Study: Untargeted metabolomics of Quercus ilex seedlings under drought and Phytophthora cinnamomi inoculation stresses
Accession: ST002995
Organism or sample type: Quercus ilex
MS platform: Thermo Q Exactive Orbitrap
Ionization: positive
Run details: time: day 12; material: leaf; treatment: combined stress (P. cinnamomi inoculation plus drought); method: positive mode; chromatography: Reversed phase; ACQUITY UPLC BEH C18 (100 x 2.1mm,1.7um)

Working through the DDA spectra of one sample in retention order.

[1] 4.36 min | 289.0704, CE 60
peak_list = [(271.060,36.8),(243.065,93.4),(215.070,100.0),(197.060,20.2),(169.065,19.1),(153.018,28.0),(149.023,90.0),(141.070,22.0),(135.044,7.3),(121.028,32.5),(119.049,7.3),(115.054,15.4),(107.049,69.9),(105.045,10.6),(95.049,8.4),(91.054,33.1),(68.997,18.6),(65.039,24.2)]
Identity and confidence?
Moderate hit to Dihydrokaempferol, O=C1c2c(O)cc(O)cc2OC(c2ccc(O)cc2)C1O; C15H12O6 as [M+H]+. The formula is firmer than the structure. Alternative with the same formula: Maesopsin (O=C1c2c(O)cc(O)cc2OC1(O)Cc1ccc(O)cc1). Belongs to Phenylpropanoids and polyketides > Flavonoids.
Fragment ions: 65.039 C5H5+ | 68.997 C3HO2+ | 91.054 C7H7+ (C8H6O6 lost) | 107.049 C7H7O+ (C8H6O5 lost) | 115.054 C9H7+ (C6H6O6 lost) | 119.049 C8H7O+ (C7H6O5 lost) | 121.028 C7H5O2+ (C8H8O4 lost) | 141.070 C11H9+ (C4H4O6 lost) | 149.023 C8H5O3+ (C7H8O3 lost) | 153.018 C7H5O4+ (C8H8O2 lost) | 169.065 C12H9O+ (C3H4O5 lost) | 197.060 C13H9O2+ (C2H4O4 lost) | 215.070 C13H11O3+ (C2H2O3 lost) | 243.065 C14H11O4+ (CH2O2 lost) | 271.060 C15H11O5+ (H2O lost)

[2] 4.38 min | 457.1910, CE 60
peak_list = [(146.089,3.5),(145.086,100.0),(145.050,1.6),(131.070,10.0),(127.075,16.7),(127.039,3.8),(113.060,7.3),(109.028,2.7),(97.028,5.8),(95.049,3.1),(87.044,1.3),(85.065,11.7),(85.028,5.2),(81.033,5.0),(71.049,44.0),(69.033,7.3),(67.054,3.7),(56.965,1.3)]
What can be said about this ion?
C18H33O13+; most likely C18H32O13 as [M+H]+. No structure assigned. Likely class: Fatty Acyls.
Fragment ions: 69.033 C4H5O+ | 71.049 C4H7O+ | 81.033 C5H5O+ | 85.028 C4H5O2+ | 85.065 C5H9O+ | 97.028 C5H5O2+ | 113.060 C6H9O2+ | 127.075 C7H11O2+ | 131.070 C6H11O3+ | 145.086 C7H13O3+

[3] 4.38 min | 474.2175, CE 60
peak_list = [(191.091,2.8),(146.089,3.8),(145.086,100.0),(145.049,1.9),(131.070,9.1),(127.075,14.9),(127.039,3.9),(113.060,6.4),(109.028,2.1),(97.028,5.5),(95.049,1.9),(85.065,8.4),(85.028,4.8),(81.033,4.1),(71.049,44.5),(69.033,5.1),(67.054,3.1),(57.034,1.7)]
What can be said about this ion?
C18H36NO13+; most likely C18H32O13 as [M+NH4]+. No structure assigned. Likely class: Fatty Acyls.
Fragment ions: 69.033 C4H5O+ | 71.049 C4H7O+ | 81.033 C5H5O+ | 85.028 C4H5O2+ | 85.065 C5H9O+ | 97.028 C5H5O2+ | 113.060 C6H9O2+ | 127.075 C7H11O2+ | 131.070 C6H11O3+ | 145.086 C7H13O3+

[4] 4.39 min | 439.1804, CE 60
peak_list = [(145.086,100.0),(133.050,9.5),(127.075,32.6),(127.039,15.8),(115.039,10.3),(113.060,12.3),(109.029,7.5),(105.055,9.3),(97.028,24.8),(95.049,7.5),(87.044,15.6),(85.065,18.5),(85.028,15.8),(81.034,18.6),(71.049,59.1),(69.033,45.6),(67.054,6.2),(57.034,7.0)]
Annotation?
Best ion formula, uncertain: C18H31O12+.
Fragment ions: 57.034 C3H5O+ | 67.054 C5H7+ | 69.033 C4H5O+ | 71.049 C4H7O+ | 81.034 C5H5O+ | 85.028 C4H5O2+ | 85.065 C5H9O+ | 87.044 C4H7O2+ | 95.049 C6H7O+ | 97.028 C5H5O2+ | 105.055 C4H9O3+ | 109.029 C6H5O2+ | 113.060 C6H9O2+ | 115.039 C5H7O3+ | 127.039 C6H7O3+ | 127.075 C7H11O2+ | 133.050 C5H9O4+ | 145.086 C7H13O3+

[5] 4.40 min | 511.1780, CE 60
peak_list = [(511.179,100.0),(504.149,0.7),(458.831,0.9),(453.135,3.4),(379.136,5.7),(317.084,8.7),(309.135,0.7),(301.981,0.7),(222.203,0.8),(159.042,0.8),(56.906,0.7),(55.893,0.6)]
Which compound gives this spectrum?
C22H32NaO12+; most likely C22H32O12 as [M+Na]+. No structure assigned. Likely class: Organooxygen compounds.
Fragment ions: 159.042 C8H8NaO2+ | 317.084 C11H18NaO9+ (C11H14O3 lost) | 379.136 C17H24NaO8+ (C5H8O4 lost) | 453.135 C19H26NaO11+ (C3H6O lost) | 511.179 C22H32NaO12+ precursor

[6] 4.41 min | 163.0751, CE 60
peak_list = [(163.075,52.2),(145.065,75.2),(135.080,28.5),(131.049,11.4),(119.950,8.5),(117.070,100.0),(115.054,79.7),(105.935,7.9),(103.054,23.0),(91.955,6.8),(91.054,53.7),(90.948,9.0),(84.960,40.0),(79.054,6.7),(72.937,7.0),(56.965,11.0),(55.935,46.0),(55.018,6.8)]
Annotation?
Ion formula C10H11O2+; adduct and structure open.
Fragment ions: 55.018 C3H3O+ (C7H8O lost) | 79.054 C6H7+ (C4H4O2 lost) | 91.054 C7H7+ (C3H4O2 lost) | 103.054 C8H7+ (C2H4O2 lost) | 115.054 C9H7+ (CH4O2 lost) | 117.070 C9H9+ (CH2O2 lost) | 131.049 C9H7O+ (CH4O lost) | 135.080 C9H11O+ (CO lost) | 145.065 C10H9O+ (H2O lost) | 163.075 C10H11O2+ precursor

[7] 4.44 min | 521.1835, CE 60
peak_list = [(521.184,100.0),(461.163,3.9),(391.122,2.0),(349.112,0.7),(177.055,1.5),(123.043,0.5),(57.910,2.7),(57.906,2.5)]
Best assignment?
C20H34NaO14+; most likely C20H34O14 as [M+Na]+. No structure assigned. Likely class: Organooxygen compounds.
Fragment ions: 123.043 C7H7O2+ | 177.055 C10H9O3+ | 349.112 C14H21O10+ (C6H13NaO4 lost) | 391.122 C14H24NaO11+ (C6H10O3 lost) | 461.163 C18H30NaO12+ (C2H4O2 lost) | 521.184 C20H34NaO14+ precursor

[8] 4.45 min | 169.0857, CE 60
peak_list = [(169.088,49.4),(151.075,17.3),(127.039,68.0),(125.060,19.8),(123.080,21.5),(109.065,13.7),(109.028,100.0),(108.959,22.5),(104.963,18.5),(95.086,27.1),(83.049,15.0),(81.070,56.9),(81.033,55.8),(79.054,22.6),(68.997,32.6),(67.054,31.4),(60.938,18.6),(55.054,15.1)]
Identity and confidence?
Ion formula C9H13O3+; adduct and structure open.
Fragment ions: 55.054 C4H7+ (C5H6O3 lost) | 67.054 C5H7+ (C4H6O3 lost) | 68.997 C3HO2+ (C6H12O lost) | 79.054 C6H7+ (C3H6O3 lost) | 81.033 C5H5O+ (C4H8O2 lost) | 81.070 C6H9+ (C3H4O3 lost) | 83.049 C5H7O+ (C4H6O2 lost) | 95.086 C7H11+ (C2H2O3 lost) | 109.028 C6H5O2+ (C3H8O lost) | 109.065 C7H9O+ (C2H4O2 lost) | 123.080 C8H11O+ (CH2O2 lost) | 125.060 C7H9O2+ (C2H4O lost) | 127.039 C6H7O3+ (C3H6 lost) | 151.075 C9H11O2+ (H2O lost) | 169.088 C9H13O3+ precursor

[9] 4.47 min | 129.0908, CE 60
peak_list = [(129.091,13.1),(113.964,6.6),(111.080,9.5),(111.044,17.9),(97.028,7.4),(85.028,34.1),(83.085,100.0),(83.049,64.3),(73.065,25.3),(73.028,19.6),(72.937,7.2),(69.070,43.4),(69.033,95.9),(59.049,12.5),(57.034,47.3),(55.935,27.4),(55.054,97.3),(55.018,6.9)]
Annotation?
C7H13O2+; most likely C7H12O2 as [M+H]+. No structure assigned.
Fragment ions: 55.018 C3H3O+ (C4H10O lost) | 55.054 C4H7+ (C3H6O2 lost) | 57.034 C3H5O+ (C4H8O lost) | 59.049 C3H7O+ (C4H6O lost) | 69.033 C4H5O+ (C3H8O lost) | 69.070 C5H9+ (C2H4O2 lost) | 73.028 C3H5O2+ (C4H8 lost) | 73.065 C4H9O+ (C3H4O lost) | 83.049 C5H7O+ (C2H6O lost) | 83.085 C6H11+ (CH2O2 lost) | 85.028 C4H5O2+ (C3H8 lost) | 111.080 C7H11O+ (H2O lost) | 129.091 C7H13O2+ precursor

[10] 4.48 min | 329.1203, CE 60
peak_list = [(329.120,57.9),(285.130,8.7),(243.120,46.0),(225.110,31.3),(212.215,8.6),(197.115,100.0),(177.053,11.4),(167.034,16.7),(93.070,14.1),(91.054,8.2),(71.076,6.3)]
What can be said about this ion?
C13H22NaO8+; most likely C13H22O8 as [M+Na]+. No structure assigned.
Fragment ions: 91.054 C7H7+ | 93.070 C7H9+ | 167.034 C8H7O4+ (C5H15NaO4 lost) | 197.115 C9H18NaO3+ (C4H4O5 lost) | 225.110 C10H18NaO4+ (C3H4O4 lost) | 243.120 C10H20NaO5+ (C3H2O3 lost) | 285.130 C12H22NaO6+ (CO2 lost) | 329.120 C13H22NaO8+ precursor

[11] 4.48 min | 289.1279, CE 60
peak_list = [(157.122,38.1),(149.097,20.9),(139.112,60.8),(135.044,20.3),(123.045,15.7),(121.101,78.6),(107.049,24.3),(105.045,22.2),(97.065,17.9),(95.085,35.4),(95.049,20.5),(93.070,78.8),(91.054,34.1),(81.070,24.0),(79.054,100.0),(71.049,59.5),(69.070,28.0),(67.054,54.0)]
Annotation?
C13H21O7+; most likely C13H20O7 as [M+H]+. No structure assigned.
Fragment ions: 67.054 C5H7+ | 69.070 C5H9+ | 71.049 C4H7O+ | 79.054 C6H7+ | 81.070 C6H9+ | 91.054 C7H7+ (C6H14O7 lost) | 93.070 C7H9+ (C6H12O7 lost) | 95.049 C6H7O+ (C7H14O6 lost) | 95.085 C7H11+ (C6H10O7 lost) | 97.065 C6H9O+ (C7H12O6 lost) | 107.049 C7H7O+ (C6H14O6 lost) | 121.101 C9H13+ (C4H8O7 lost) | 123.045 C7H7O2+ (C6H14O5 lost) | 135.044 C8H7O2+ (C5H14O5 lost) | 139.112 C9H15O+ (C4H6O6 lost) | 149.097 C10H13O+ (C3H8O6 lost) | 157.122 C9H17O2+ (C4H4O5 lost)

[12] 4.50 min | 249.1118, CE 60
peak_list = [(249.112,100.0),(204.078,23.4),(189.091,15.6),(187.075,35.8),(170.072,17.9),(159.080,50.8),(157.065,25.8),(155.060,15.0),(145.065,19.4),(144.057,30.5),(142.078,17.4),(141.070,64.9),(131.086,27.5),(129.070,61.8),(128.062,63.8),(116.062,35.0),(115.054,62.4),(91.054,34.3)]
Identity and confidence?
Ion formula C14H17O4+; adduct and structure open.
Fragment ions: 91.054 C7H7+ (C7H10O4 lost) | 115.054 C9H7+ (C5H10O4 lost) | 116.062 C9H8+• | 128.062 C10H8+• | 129.070 C10H9+ (C4H8O4 lost) | 131.086 C10H11+ (C4H6O4 lost) | 141.070 C11H9+ (C3H8O4 lost) | 142.078 C11H10+• | 144.057 C10H8O+• | 145.065 C10H9O+ (C4H8O3 lost) | 157.065 C11H9O+ (C3H8O3 lost) | 159.080 C11H11O+ (C3H6O3 lost) | 170.072 C12H10O+• | 187.075 C12H11O2+ (C2H6O2 lost) | 189.091 C12H13O2+ (C2H4O2 lost) | 204.078 C12H12O3+• | 249.112 C14H17O4+ precursor

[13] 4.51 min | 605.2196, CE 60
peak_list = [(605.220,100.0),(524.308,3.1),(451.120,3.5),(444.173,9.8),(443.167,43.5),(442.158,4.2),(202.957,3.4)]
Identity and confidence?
C28H38NaO13+; most likely C28H38O13 as [M+Na]+. No structure assigned.
Chance of each structure for C28H38O13 [M+Na]+: COc1cc(C2c3cc(OC)c(OC4OC(CO)C(O)C(O)C4O)c(OC)c3CC(CO)C2CO)cc(OC)c1O: 13% | COc1cc(C2CC(CO)C(Cc3cc(OC)c(OC4OC(CO)C(O)C(O)C4O)c(OC)c3)O2)cc(OC)c1O: 3% | other: 84%
Fragment ions: 443.167 C22H28NaO8+ (C6H10O5 lost) | 451.120 C19H24NaO11+ (C9H14O2 lost) | 605.220 C28H38NaO13+ precursor

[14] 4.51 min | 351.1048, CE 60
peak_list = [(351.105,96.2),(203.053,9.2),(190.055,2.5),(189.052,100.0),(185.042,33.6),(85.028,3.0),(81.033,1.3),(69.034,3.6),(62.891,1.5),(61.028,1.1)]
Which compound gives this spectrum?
C15H20NaO8+; most likely C15H20O8 as [M+Na]+. No structure assigned.
Fragment ions: 185.042 C6H10NaO5+ (C9H10O3 lost) | 189.052 C9H10NaO3+ (C6H10O5 lost) | 203.053 C6H12NaO6+ (C9H8O2 lost) | 351.105 C15H20NaO8+ precursor

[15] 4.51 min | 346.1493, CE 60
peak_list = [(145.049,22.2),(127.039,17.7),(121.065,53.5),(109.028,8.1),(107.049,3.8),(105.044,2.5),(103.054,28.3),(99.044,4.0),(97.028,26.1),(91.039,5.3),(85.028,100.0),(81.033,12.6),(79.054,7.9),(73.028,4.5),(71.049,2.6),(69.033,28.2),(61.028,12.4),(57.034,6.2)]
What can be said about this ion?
C15H24NO8+; most likely C15H20O8 as [M+NH4]+. No structure assigned.
Chance of each structure for C15H20O8 [M+NH4]+: 3-phenyllactyl-glucose, O=C(OC1OC(CO)C(O)C(O)C1O)C(O)Cc1ccccc1: 14% | O=C(O)C(Cc1ccccc1)OC1OC(CO)C(O)C(O)C1O (in silico): 6% | O=C(O)C(COC1OC(CO)C(O)C(O)C1O)c1ccccc1: 3% | other: 77%
Fragment ions: 57.034 C3H5O+ | 61.028 C2H5O2+ | 69.033 C4H5O+ | 73.028 C3H5O2+ | 79.054 C6H7+ | 81.033 C5H5O+ | 85.028 C4H5O2+ | 91.039 C3H7O3+ | 97.028 C5H5O2+ | 99.044 C5H7O2+ | 103.054 C8H7+ | 109.028 C6H5O2+ | 121.065 C8H9O+ | 127.039 C6H7O3+ | 145.049 C6H9O4+

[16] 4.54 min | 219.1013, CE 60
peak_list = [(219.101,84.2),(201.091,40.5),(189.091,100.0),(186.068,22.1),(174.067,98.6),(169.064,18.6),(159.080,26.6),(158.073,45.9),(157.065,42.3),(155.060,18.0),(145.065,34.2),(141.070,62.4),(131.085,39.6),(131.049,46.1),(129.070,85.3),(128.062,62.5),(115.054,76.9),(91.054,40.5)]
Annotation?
Ion formula C13H15O3+; adduct and structure open.
Fragment ions: 91.054 C7H7+ (C6H8O3 lost) | 115.054 C9H7+ (C4H8O3 lost) | 128.062 C10H8+• | 129.070 C10H9+ (C3H6O3 lost) | 131.049 C9H7O+ (C4H8O2 lost) | 131.085 C10H11+ (C3H4O3 lost) | 141.070 C11H9+ (C2H6O3 lost) | 145.065 C10H9O+ (C3H6O2 lost) | 157.065 C11H9O+ (C2H6O2 lost) | 158.073 C11H10O+• | 159.080 C11H11O+ (C2H4O2 lost) | 169.064 C12H9O+ (CH6O2 lost) | 174.067 C11H10O2+• | 186.068 C12H10O2+• | 189.091 C12H13O2+ (CH2O lost) | 201.091 C13H13O2+ (H2O lost) | 219.101 C13H15O3+ precursor

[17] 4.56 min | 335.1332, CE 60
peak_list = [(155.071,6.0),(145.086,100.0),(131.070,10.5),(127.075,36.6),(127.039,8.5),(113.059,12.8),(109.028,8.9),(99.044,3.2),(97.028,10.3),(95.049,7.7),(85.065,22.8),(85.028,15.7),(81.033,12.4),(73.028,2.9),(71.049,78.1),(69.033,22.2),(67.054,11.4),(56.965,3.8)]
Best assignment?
Ion formula C14H23O9+; adduct and structure open.
Fragment ions: 67.054 C5H7+ | 69.033 C4H5O+ | 71.049 C4H7O+ | 81.033 C5H5O+ | 85.028 C4H5O2+ | 85.065 C5H9O+ | 95.049 C6H7O+ | 97.028 C5H5O2+ | 109.028 C6H5O2+ | 113.059 C6H9O2+ | 127.039 C6H7O3+ | 127.075 C7H11O2+ | 131.070 C6H11O3+ | 145.086 C7H13O3+ (C7H10O6 lost) | 155.071 C8H11O3+ (C6H12O6 lost)

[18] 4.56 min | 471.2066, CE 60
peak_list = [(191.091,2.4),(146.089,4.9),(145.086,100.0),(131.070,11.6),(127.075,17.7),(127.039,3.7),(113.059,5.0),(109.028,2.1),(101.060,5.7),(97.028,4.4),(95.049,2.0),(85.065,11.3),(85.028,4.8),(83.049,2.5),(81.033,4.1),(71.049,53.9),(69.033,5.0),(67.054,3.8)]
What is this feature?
Ion formula C19H35O13+; adduct and structure open.
Fragment ions: 69.033 C4H5O+ | 71.049 C4H7O+ | 81.033 C5H5O+ | 85.028 C4H5O2+ | 85.065 C5H9O+ | 97.028 C5H5O2+ | 101.060 C5H9O2+ | 113.059 C6H9O2+ | 127.075 C7H11O2+ | 131.070 C6H11O3+ | 145.086 C7H13O3+

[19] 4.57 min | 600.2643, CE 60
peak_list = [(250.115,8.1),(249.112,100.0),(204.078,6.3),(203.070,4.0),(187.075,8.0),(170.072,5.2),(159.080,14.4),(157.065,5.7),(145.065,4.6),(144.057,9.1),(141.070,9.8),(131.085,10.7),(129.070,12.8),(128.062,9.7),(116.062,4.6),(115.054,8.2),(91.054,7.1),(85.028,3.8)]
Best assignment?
C28H42NO13+; most likely C28H38O13 as [M+NH4]+. No structure assigned. Likely class: Lignan glycosides.
Chance of each structure for C28H38O13 [M+NH4]+: Lyoniresinol 9'-glucoside, COc1cc(C2c3c(cc(OC)c(O)c3OC)CC(CO)C2COC2OC(CO)C(O)C(O)C2O)cc(OC)c1O: 26% | Lyoniresinol 9-glucoside, COc1cc(C2c3c(cc(OC)c(O)c3OC)CC(COC3OC(CO)C(O)C(O)C3O)C2CO)cc(OC)c1O: 7% | other: 67%
Fragment ions: 91.054 C7H7+ | 115.054 C9H7+ | 129.070 C10H9+ | 131.085 C10H11+ | 141.070 C11H9+ | 145.065 C10H9O+ | 157.065 C11H9O+ | 159.080 C11H11O+ | 187.075 C12H11O2+ | 249.112 C14H17O4+

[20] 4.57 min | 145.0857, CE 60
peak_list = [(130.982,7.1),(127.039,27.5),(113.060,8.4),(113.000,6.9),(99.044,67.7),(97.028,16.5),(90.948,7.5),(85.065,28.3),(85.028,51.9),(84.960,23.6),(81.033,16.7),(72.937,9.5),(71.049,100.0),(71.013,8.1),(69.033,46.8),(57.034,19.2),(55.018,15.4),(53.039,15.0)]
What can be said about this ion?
Ion formula C7H13O3+; adduct and structure open.
Fragment ions: 53.039 C4H5+ (C3H8O3 lost) | 55.018 C3H3O+ (C4H10O2 lost) | 57.034 C3H5O+ (C4H8O2 lost) | 69.033 C4H5O+ (C3H8O2 lost) | 71.013 C3H3O2+ (C4H10O lost) | 71.049 C4H7O+ (C3H6O2 lost) | 81.033 C5H5O+ (C2H8O2 lost) | 85.028 C4H5O2+ (C3H8O lost) | 85.065 C5H9O+ (C2H4O2 lost) | 97.028 C5H5O2+ (C2H8O lost) | 99.044 C5H7O2+ (C2H6O lost) | 113.060 C6H9O2+ (CH4O lost)

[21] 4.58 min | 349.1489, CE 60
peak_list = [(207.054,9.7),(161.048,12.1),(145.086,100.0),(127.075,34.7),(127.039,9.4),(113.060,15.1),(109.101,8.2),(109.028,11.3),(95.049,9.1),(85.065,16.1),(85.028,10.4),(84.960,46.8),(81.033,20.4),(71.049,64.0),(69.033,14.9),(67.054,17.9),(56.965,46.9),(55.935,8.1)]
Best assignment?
Ion formula C15H25O9+; adduct and structure open.
Fragment ions: 67.054 C5H7+ | 69.033 C4H5O+ | 71.049 C4H7O+ | 81.033 C5H5O+ | 85.028 C4H5O2+ | 85.065 C5H9O+ | 95.049 C6H7O+ | 109.028 C6H5O2+ | 109.101 C8H13+ | 113.060 C6H9O2+ | 127.039 C6H7O3+ | 127.075 C7H11O2+ | 145.086 C7H13O3+

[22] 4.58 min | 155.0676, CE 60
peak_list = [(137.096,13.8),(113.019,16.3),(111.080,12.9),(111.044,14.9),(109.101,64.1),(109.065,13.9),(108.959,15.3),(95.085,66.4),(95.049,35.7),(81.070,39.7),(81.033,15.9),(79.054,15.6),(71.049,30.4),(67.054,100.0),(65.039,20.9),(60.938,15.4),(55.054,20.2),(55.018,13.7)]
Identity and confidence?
Ion formula C6H12NaO3+; adduct and structure open. Another ion of the same compound would help confirm this.
Fragment ions: 55.018 C3H3O+ (C3H9NaO2 lost) | 55.054 C4H7+ (C2H5NaO3 lost) | 65.039 C5H5+ (CH7NaO3 lost) | 67.054 C5H7+ (CH5NaO3 lost) | 71.049 C4H7O+ (C2H5NaO2 lost) | 79.054 C6H7+ (H5NaO3 lost) | 81.033 C5H5O+ (CH7NaO2 lost) | 81.070 C6H9+ (H3NaO3 lost) | 95.049 C6H7O+ (H5NaO2 lost)

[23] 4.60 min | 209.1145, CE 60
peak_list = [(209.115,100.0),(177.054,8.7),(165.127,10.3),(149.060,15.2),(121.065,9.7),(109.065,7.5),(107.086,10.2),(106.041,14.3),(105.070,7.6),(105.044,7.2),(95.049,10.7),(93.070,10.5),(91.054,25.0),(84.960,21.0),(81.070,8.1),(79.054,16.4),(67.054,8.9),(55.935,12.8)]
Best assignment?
Ion formula C10H18NaO3+; adduct and structure open.
Chance of each structure for C10H18O3 [M+Na]+: Epomediol, CC1(C)OC2(C)C(O)CC1CC2O: 13% | other: 87%
Fragment ions: 67.054 C5H7+ (C5H11NaO3 lost) | 79.054 C6H7+ (C4H11NaO3 lost) | 81.070 C6H9+ (C4H9NaO3 lost) | 91.054 C7H7+ (C3H11NaO3 lost) | 93.070 C7H9+ (C3H9NaO3 lost) | 95.049 C6H7O+ (C4H11NaO2 lost) | 105.070 C8H9+ (C2H9NaO3 lost) | 107.086 C8H11+ (C2H7NaO3 lost) | 109.065 C7H9O+ (C3H9NaO2 lost) | 121.065 C8H9O+ (C2H9NaO2 lost) | 209.115 C10H18NaO3+ precursor

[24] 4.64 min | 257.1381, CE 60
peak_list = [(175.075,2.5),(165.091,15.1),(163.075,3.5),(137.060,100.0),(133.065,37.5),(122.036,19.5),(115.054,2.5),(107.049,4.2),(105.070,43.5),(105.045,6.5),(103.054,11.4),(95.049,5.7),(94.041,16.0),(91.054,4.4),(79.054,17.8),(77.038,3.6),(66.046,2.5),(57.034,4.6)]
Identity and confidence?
C13H21O5+; most likely C13H20O5 as [M+H]+. No structure assigned.
Chance of each structure for C13H20O5 [M+H]+: 2-[4-(3-Hydroxypropyl)-2-methoxyphenoxy]-1,3-propanediol, COc1cc(CCCO)ccc1OC(CO)CO: 50% | other: 50%
Fragment ions: 57.034 C3H5O+ | 79.054 C6H7+ (C7H14O5 lost) | 91.054 C7H7+ (C6H14O5 lost) | 94.041 C6H6O+• | 95.049 C6H7O+ (C7H14O4 lost) | 103.054 C8H7+ (C5H14O5 lost) | 105.070 C8H9+ (C5H12O5 lost) | 107.049 C7H7O+ (C6H14O4 lost) | 122.036 C7H6O2+• | 133.065 C9H9O+ (C4H12O4 lost) | 137.060 C8H9O2+ (C5H12O3 lost) | 165.091 C10H13O2+ (C3H8O3 lost)

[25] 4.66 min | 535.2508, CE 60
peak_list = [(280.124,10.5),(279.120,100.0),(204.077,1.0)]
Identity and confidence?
C26H40NaO10+; most likely C13H20O5 as [2M+Na]+. No structure assigned. Another ion of the same compound would help confirm this.
Fragment ions: 279.120 C13H20NaO5+

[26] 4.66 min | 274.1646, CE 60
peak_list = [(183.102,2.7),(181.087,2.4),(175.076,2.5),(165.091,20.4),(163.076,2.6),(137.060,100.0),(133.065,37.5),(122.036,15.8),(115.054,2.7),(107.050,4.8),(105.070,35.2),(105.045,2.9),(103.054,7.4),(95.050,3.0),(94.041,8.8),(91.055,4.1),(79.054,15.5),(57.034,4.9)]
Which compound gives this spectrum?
C13H24NO5+; most likely C13H20O5 as [M+NH4]+. No structure assigned.
Chance of each structure for C13H20O5 [M+NH4]+: 2-[4-(3-Hydroxypropyl)-2-methoxyphenoxy]-1,3-propanediol, COc1cc(CCCO)ccc1OC(CO)CO: 34% | other: 66%
Fragment ions: 57.034 C3H5O+ | 79.054 C6H7+ (C7H17NO5 lost) | 91.055 C7H7+ (C6H17NO5 lost) | 103.054 C8H7+ (C5H17NO5 lost) | 105.070 C8H9+ (C5H15NO5 lost) | 107.050 C7H7O+ (C6H17NO4 lost) | 122.036 C7H6O2+• | 133.065 C9H9O+ (C4H15NO4 lost) | 137.060 C8H9O2+ (C5H15NO3 lost) | 165.091 C10H13O2+ (C3H11NO3 lost)

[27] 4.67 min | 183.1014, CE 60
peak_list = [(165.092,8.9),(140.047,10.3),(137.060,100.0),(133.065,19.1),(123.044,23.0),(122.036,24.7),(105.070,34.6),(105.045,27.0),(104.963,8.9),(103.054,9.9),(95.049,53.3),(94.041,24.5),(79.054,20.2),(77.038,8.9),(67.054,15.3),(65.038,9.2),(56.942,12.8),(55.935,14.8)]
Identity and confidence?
C10H15O3+; most likely C10H14O3 as [M+H]+. No structure assigned.
Chance of each structure for C10H14O3 [M+H]+: Dihydroconiferyl alcohol, COc1cc(CCCO)ccc1O: 27% | other: 73%
Fragment ions: 65.038 C5H5+ (C5H10O3 lost) | 67.054 C5H7+ (C5H8O3 lost) | 77.038 C6H5+ (C4H10O3 lost) | 79.054 C6H7+ (C4H8O3 lost) | 94.041 C6H6O+• | 95.049 C6H7O+ (C4H8O2 lost) | 103.054 C8H7+ (C2H8O3 lost) | 105.070 C8H9+ (C2H6O3 lost) | 122.036 C7H6O2+• | 123.044 C7H7O2+ (C3H8O lost) | 133.065 C9H9O+ (CH6O2 lost) | 137.060 C8H9O2+ (C2H6O lost) | 140.047 C7H8O3+• | 165.092 C10H13O2+ (H2O lost)

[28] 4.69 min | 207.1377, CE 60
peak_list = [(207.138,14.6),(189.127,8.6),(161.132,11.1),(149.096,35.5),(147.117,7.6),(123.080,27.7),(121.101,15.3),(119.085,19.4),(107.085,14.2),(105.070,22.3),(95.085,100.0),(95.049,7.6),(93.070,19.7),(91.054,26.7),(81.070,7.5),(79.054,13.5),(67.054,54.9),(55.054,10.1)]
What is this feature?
Ion formula C13H19O2+; adduct and structure open.
Fragment ions: 55.054 C4H7+ (C9H12O2 lost) | 67.054 C5H7+ (C8H12O2 lost) | 79.054 C6H7+ (C7H12O2 lost) | 81.070 C6H9+ (C7H10O2 lost) | 91.054 C7H7+ (C6H12O2 lost) | 93.070 C7H9+ (C6H10O2 lost) | 95.049 C6H7O+ (C7H12O lost) | 95.085 C7H11+ (C6H8O2 lost) | 105.070 C8H9+ (C5H10O2 lost) | 107.085 C8H11+ (C5H8O2 lost) | 119.085 C9H11+ (C4H8O2 lost) | 121.101 C9H13+ (C4H6O2 lost) | 123.080 C8H11O+ (C5H8O lost) | 147.117 C11H15+ (C2H4O2 lost) | 149.096 C10H13O+ (C3H6O lost) | 161.132 C12H17+ (CH2O2 lost) | 189.127 C13H17O+ (H2O lost) | 207.138 C13H19O2+ precursor

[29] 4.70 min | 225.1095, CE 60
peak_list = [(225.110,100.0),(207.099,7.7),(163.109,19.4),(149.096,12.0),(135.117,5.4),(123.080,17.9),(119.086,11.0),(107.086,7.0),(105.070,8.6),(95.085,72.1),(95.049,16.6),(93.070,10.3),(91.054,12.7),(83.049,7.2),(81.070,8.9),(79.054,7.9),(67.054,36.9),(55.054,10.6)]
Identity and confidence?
C10H18NaO4+; most likely C10H18O4 as [M+Na]+. No structure assigned.
Fragment ions: 55.054 C4H7+ (C6H11NaO4 lost) | 67.054 C5H7+ (C5H11NaO4 lost) | 79.054 C6H7+ (C4H11NaO4 lost) | 81.070 C6H9+ (C4H9NaO4 lost) | 83.049 C5H7O+ (C5H11NaO3 lost) | 91.054 C7H7+ (C3H11NaO4 lost) | 93.070 C7H9+ (C3H9NaO4 lost) | 95.049 C6H7O+ (C4H11NaO3 lost) | 95.085 C7H11+ (C3H7NaO4 lost) | 105.070 C8H9+ (C2H9NaO4 lost) | 107.086 C8H11+ (C2H7NaO4 lost) | 119.086 C9H11+ (CH7NaO4 lost) | 123.080 C8H11O+ (C2H7NaO3 lost) | 149.096 C10H13O+ (H5NaO3 lost) | 163.109 C9H16NaO+ (CH2O3 lost) | 207.099 C10H16NaO3+ (H2O lost) | 225.110 C10H18NaO4+ precursor
